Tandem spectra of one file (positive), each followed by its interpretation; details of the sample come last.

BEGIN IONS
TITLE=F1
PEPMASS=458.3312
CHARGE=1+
59.0495 999 C3H7O+
87.0440 84 C4H7O2+
89.0596 582 C4H9O2+
101.0593 154 C5H9O2+
103.0751 572 C5H11O2+
115.0751 28
117.0907 65 C6H13O2+
133.0854 157 C6H13O3+
147.1012 344 C7H15O3+
161.1163 158 C8H17O3+
191.1275 34
205.1427 95 C10H21O4+
441.3051 826 C21H45O9+
458.3326 381 precursor
END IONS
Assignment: C21H48NO9+; most likely C21H44O9 as [M+NH4]+. No structure assigned. Class: Organooxygen compounds. Estimated probability 0.95. Observed at 268 s.
Ranked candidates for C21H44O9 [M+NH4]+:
  CCCCOCCOCCOCCOCCOCCOCCOCCOCCOC 0.17
  not listed 0.83

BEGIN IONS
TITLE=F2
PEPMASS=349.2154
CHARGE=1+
121.0645 265 C8H9O+
145.1008 29
147.0801 30
155.0849 20
158.0723 25
173.0958 999 C12H13O+
175.1114 33
189.1271 38
349.2151 195 precursor
END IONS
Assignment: Composition C24H29O2+; not identified further. Estimated probability 0.99. Observed at 317 s.

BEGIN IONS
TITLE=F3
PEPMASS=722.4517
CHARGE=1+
59.0495 179 C3H7O+
87.0440 213 C4H7O2+
89.0596 299 C4H9O2+
101.0596 51 C5H9O2+
103.0388 999 C4H7O3+
103.0753 46 C5H11O2+
117.0544 94 C5H9O3+
131.0697 37
133.0855 166 C6H13O3+
147.0649 87 C6H11O4+
163.0955 29
177.1121 38
722.4505 122 precursor
END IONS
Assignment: C32H68NO16+; most likely C32H64O16 as [M+NH4]+. No structure assigned. Class: Carboxylic acids and derivatives. Estimated probability 0.95. Observed at 295 s.
Ranked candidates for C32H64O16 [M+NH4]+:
  CC(C)(C)OC(=O)COCCOCCOCCOCCOCCOCCOCCOCCOCCOCCOCCOCCOCCO 0.48
  not listed 0.52

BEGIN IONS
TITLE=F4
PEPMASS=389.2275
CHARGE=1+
86.0963 76 C5H12N+
87.0440 44 C4H7O2+
98.0962 234 C6H12N+
144.1014 42 C7H14NO2+
230.1382 999 C11H20NO4+
257.1855 64 C13H25N2O3+
389.2278 450 precursor
END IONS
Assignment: C18H33N2O7+; most likely C18H32N2O7 as [M+H]+. No structure assigned. Class: Carboxylic acids and derivatives. Estimated probability 0.93. Observed at 242 s.

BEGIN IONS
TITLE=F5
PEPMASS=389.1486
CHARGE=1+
130.0647 134 C9H8N+
132.0439 41 C8H6NO+
157.0757 42 C10H9N2+
158.0597 272 C10H8NO+
171.0799 68 C12H11O+
175.0861 465 C10H11N2O+
183.0801 49 C13H11O+
186.0908 59 C12H12NO+
200.1063 107 C13H14NO+
210.0907 54 C14H12NO+
244.0962 46 C14H14NO3+
256.0959 59 C15H14NO3+
343.1434 84 C22H19N2O2+
389.1487 999 precursor
END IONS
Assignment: C23H21N2O4+; most likely C23H20N2O4 as [M+H]+. No structure assigned. Estimated probability 0.96. Observed at 267 s.

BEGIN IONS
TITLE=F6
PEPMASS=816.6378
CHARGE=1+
57.0703 224 C4H9+
71.0857 246 C5H11+
73.0650 69 C4H9O+
85.1013 172 C6H13+
87.0441 178 C4H7O2+
89.0595 999 C4H9O2+
97.1012 75 C7H13+
117.0909 58 C6H13O2+
133.0854 447 C6H13O3+
177.1125 60 C8H17O4+
234.9147 44
585.2702 49
597.2404 49
816.6478 79 precursor
END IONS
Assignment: C42H90NO13+; most likely C42H86O13 as [M+NH4]+. No structure assigned. Class: Organooxygen compounds. Estimated probability 0.98. Observed at 655 s.
Ranked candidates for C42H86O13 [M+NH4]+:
  CCCCCCCCCCCCCCCCCCOCCOCCOCCOCCOCCOCCOCCOCCOCCOCCOCCOCCO 0.49
  not listed 0.51

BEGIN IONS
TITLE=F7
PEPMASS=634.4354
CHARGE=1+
59.0494 47 C3H7O+
61.9750 20
80.9708 25
87.0439 119 C4H7O2+
89.0596 999 C4H9O2+
101.0593 29
103.0749 49 C5H11O2+
121.0903 22
133.0855 576 C6H13O3+
147.1009 43 C7H15O3+
177.1115 119 C8H17O4+
305.2501 22
306.8381 26
634.4370 441 precursor
END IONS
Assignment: C29H64NO13+; most likely C29H60O13 as [M+NH4]+. No structure assigned. Class: Organooxygen compounds. Estimated probability 0.94. Observed at 256 s.

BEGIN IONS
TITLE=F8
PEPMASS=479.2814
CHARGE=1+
69.0336 154 C4H5O+
72.0810 38
157.0493 999 C7H9O4+
286.1285 71
479.2816 755 precursor
END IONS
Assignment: C21H44NaO10+; most likely C21H44O10 as [M+Na]+. No structure assigned. Class: Organooxygen compounds. This ion alone may not settle the call. Estimated probability 0.93. Observed at 236 s.

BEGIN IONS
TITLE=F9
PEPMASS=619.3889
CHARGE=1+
87.0441 124 C4H7O2+
89.0595 999 C4H9O2+
131.0697 31
133.0855 539 C6H13O3+
177.1116 186 C8H17O4+
239.1473 24
619.3892 103 precursor
END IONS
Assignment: Tentative composition C28H59O14+. Estimated probability 0.65. Observed at 246 s.

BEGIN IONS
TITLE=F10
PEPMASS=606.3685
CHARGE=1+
59.0495 105 C3H7O+
87.0439 163 C4H7O2+
89.0595 401 C4H9O2+
103.0387 999 C4H7O3+
103.0752 45 C5H11O2+
117.0545 57 C5H9O3+
131.0700 44 C6H11O3+
133.0857 226 C6H13O3+
147.0645 102 C6H11O4+
177.1118 56 C8H17O4+
589.3428 55 C26H53O14+
606.3683 246 precursor
END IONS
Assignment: C26H56NO14+; most likely C26H52O14 as [M+NH4]+. No structure assigned. Estimated probability 0.98. Observed at 241 s.
Ranked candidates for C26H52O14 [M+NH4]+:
  CCOC(=O)COCCOCCOCCOCCOCCOCCOCCOCCOCCOCCOCCO (in silico) 0.11
  COC(=O)CCOCCOCCOCCOCCOCCOCCOCCOCCOCCOCCOCCO 0.06
  not listed 0.83

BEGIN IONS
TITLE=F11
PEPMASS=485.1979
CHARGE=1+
89.0595 10 C4H9O2+
127.0358 8 C4H8NaO3+
195.0623 70 C8H12NaO4+
209.0782 92 C9H14NaO4+
213.0729 78 C8H14NaO5+
281.0984 28 C12H18NaO6+
295.1143 175 C13H20NaO6+
299.1089 139 C12H20NaO7+
381.1510 99 C17H26NaO8+
385.1459 41 C16H26NaO9+
485.1981 999 precursor
END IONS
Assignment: C21H34NaO11+; most likely C21H34O11 as [M+Na]+. No structure assigned. Class: Carboxylic acids and derivatives. Estimated probability 1.00. Observed at 406 s.
Ranked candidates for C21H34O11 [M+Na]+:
  COC(=O)CC(C)OC(=O)CC(C)OC(=O)CC(C)OC(=O)CC(C)OC(=O)CC(C)O (in silico) 0.23
  not listed 0.77

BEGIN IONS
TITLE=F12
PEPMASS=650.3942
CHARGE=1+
59.0494 79 C3H7O+
87.0440 185 C4H7O2+
89.0595 488 C4H9O2+
103.0388 999 C4H7O3+
103.0748 37
107.0701 22
117.0550 26
131.0699 36
133.0856 303 C6H13O3+
147.0648 110 C6H11O4+
177.1130 37
447.3425 21
633.3658 32
650.3932 204 precursor
END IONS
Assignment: C28H60NO15+; most likely C28H56O15 as [M+NH4]+. No structure assigned. Class: Carboxylic acids and derivatives. Estimated probability 0.98. Observed at 252 s.
Ranked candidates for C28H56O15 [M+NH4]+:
  CCOC(=O)COCCOCCOCCOCCOCCOCCOCCOCCOCCOCCOCCOCCO (in silico) 0.06
  COC(=O)CCOCCOCCOCCOCCOCCOCCOCCOCCOCCOCCOCCOCCO 0.04
  not listed 0.90

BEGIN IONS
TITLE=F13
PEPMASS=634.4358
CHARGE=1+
59.0495 279 C3H7O+
73.0285 25
87.0439 121 C4H7O2+
89.0595 999 C4H9O2+
101.0595 83 C5H9O2+
103.0751 163 C5H11O2+
129.0906 22
131.0698 27
133.0856 487 C6H13O3+
147.1012 148 C7H15O3+
177.1117 71 C8H17O4+
191.1273 53 C9H19O4+
617.4097 67 C29H61O13+
634.4364 249 precursor
END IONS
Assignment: C29H64NO13+; most likely C29H60O13 as [M+NH4]+. No structure assigned. Class: Organooxygen compounds. Estimated probability 0.95. Observed at 299 s.

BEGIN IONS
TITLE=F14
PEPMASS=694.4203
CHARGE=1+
59.0493 82 C3H7O+
87.0439 152 C4H7O2+
89.0595 472 C4H9O2+
103.0387 999 C4H7O3+
103.0750 28
117.0542 20
131.0701 29
133.0855 288 C6H13O3+
147.0650 92 C6H11O4+
177.1121 66 C8H17O4+
677.3972 25
694.4235 162 precursor
END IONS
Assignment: C30H64NO16+; most likely C30H60O16 as [M+NH4]+. No structure assigned. Class: Carboxylic acids and derivatives. Estimated probability 0.96. Observed at 257 s.
Ranked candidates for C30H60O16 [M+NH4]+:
  CCOC(=O)COCCOCCOCCOCCOCCOCCOCCOCCOCCOCCOCCOCCOCCO (in silico) 0.11
  COCCOCCOCCOCCOCCOCCOCCOCCOCCOCCOCCOCCOCCOCC(=O)OC 0.04
  not listed 0.85

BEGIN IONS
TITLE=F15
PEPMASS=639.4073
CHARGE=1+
69.0455 13
72.9676 13
125.0207 20 C4H6NaO3+
140.8868 14
223.1309 122 C11H20NaO3+
239.1249 117 C11H20NaO4+
239.1463 16
324.3227 20
325.1612 120 C15H26NaO6+
423.2705 215 C22H40NaO6+
439.2640 128 C22H40NaO7+
453.3444 15
525.3016 117 C26H46NaO9+
639.4072 999 precursor
END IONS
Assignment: C33H60NaO10+; most likely C33H60O10 as [M+Na]+. No structure assigned. Estimated probability 0.97. Observed at 591 s.

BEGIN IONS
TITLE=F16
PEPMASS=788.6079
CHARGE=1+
57.0702 284 C4H9+
71.0858 267 C5H11+
72.0835 51
73.0648 50 C4H9O+
85.1011 188 C6H13+
87.0440 51 C4H7O2+
89.0596 999 C4H9O2+
97.1008 67 C7H13+
111.8895 46
117.0909 63 C6H13O2+
133.0857 473 C6H13O3+
177.1120 51 C8H17O4+
447.3419 56
788.6018 85 precursor
END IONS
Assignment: C40H86NO13+; most likely C40H82O13 as [M+NH4]+. No structure assigned. Class: Organooxygen compounds. Estimated probability 0.97. Observed at 634 s.
Ranked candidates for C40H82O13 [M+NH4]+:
  CCCCCCCCCCCCCCCCOCCOCCOCCOCCOCCOCCOCCOCCOCCOCCOCCOCCO 0.30
  not listed 0.70

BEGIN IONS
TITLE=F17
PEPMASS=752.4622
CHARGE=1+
59.0495 103 C3H7O+
73.0287 22
87.0440 212 C4H7O2+
89.0595 511 C4H9O2+
103.0387 999 C4H7O3+
103.0751 25
117.0544 44 C5H9O3+
129.0911 25
131.0700 37
133.0857 274 C6H13O3+
147.0649 87 C6H11O4+
182.1192 23
752.4612 85 precursor
END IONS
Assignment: C33H70NO17+; most likely C33H66O17 as [M+NH4]+. No structure assigned. Class: Carboxylic acids and derivatives. Estimated probability 0.99. Observed at 283 s.

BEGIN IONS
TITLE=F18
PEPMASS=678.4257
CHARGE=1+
59.0495 144 C3H7O+
87.0440 169 C4H7O2+
89.0596 283 C4H9O2+
101.0592 55 C5H9O2+
103.0387 999 C4H7O3+
103.0752 49 C5H11O2+
117.0544 92 C5H9O3+
133.0856 162 C6H13O3+
147.0647 70 C6H11O4+
147.1011 33
177.1120 31
191.0905 31
447.3447 26
678.4237 157 precursor
END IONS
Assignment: C30H64NO15+; most likely C30H60O15 as [M+NH4]+. No structure assigned. Class: Carboxylic acids and derivatives. Estimated probability 0.99. Observed at 291 s.
Ranked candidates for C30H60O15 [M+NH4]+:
  CC(C)(C)OC(=O)COCCOCCOCCOCCOCCOCCOCCOCCOCCOCCOCCOCCO 0.16
  COC(=O)COCCOCCOCCOCCOCCOCCOCCOCCOCCOCCOCCOCCOC(C)C 0.08
  not listed 0.76

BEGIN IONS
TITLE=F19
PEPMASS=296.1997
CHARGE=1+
57.0702 32 C4H9+
108.0442 10
119.0852 33 C9H11+
120.0440 11
134.0596 175 C8H8NO+
136.1118 6
147.0800 18 C10H11O+
164.1066 36 C10H14NO+
176.1064 23 C11H14NO+
190.1220 25 C12H16NO+
195.1167 8
223.1111 17 C16H15O+
240.1376 320 C16H18NO+
296.1997 999 precursor
END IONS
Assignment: Composition C20H26NO+; not identified further. Estimated probability 1.00. Observed at 632 s.

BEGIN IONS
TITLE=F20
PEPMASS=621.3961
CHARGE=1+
71.0277 18
103.0369 20
105.1295 19
125.0205 22 C4H6NaO3+
174.8238 20
229.1573 22 C16H21O+
239.1255 128 C11H20NaO4+
277.7395 20
307.1514 33 C15H24NaO5+
405.2606 373 C22H38NaO5+
507.2924 117 C26H44NaO8+
621.3967 999 precursor
END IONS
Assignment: C33H58NaO9+; most likely C33H58O9 as [M+Na]+. No structure assigned. Estimated probability 0.96. Observed at 606 s.

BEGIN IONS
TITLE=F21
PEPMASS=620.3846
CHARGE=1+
59.0495 123 C3H7O+
87.0440 187 C4H7O2+
89.0596 341 C4H9O2+
101.0594 42 C5H9O2+
103.0388 999 C4H7O3+
103.0752 45 C5H11O2+
117.0545 100 C5H9O3+
131.0700 35
133.0856 182 C6H13O3+
147.0650 81 C6H11O4+
177.1119 46 C8H17O4+
235.1180 34
603.3583 52 C27H55O14+
620.3843 252 precursor
END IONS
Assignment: C27H58NO14+; most likely C27H54O14 as [M+NH4]+. No structure assigned. Class: Carboxylic acids and derivatives. Estimated probability 0.99. Observed at 261 s.

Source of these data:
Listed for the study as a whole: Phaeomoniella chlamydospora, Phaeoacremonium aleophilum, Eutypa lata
Acquired on: Q Exactive
Material: fungal culture extract
Title: Fungal Siderophores
